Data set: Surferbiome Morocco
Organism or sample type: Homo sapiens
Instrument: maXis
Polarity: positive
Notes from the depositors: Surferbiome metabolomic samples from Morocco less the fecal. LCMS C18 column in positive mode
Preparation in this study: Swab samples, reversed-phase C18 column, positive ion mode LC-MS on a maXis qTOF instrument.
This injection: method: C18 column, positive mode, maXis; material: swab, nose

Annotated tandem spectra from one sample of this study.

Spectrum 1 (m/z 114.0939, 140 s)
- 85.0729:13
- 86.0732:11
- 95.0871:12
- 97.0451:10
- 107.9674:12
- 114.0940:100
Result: No confident match or formula.

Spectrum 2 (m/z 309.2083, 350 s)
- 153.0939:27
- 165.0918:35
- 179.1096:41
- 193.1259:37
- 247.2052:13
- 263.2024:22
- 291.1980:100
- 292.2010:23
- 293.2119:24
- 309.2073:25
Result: The ion is C18H29O4+.
Fragment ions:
- m/z 309.2073 C18H29O4+ precursor
- m/z 291.1980 C18H27O3+ (H2O lost)
- m/z 263.2024 C17H27O2+ (CH2O2 lost)
- m/z 247.2052 C17H27O+ (CH2O3 lost)
- m/z 193.1259 C12H17O2+ (C6H12O2 lost)
- m/z 179.1096 C11H15O2+ (C7H14O2 lost)
- m/z 165.0918 C10H13O2+ (C8H16O2 lost)
- m/z 153.0939 C9H13O2+ (C9H16O2 lost)

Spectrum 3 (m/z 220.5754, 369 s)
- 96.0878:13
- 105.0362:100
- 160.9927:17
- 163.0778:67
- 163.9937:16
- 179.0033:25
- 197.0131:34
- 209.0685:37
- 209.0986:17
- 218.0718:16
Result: Not annotated.

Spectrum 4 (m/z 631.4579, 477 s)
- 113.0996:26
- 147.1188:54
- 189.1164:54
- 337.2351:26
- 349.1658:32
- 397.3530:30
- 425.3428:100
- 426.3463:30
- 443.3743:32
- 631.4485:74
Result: Unassigned.
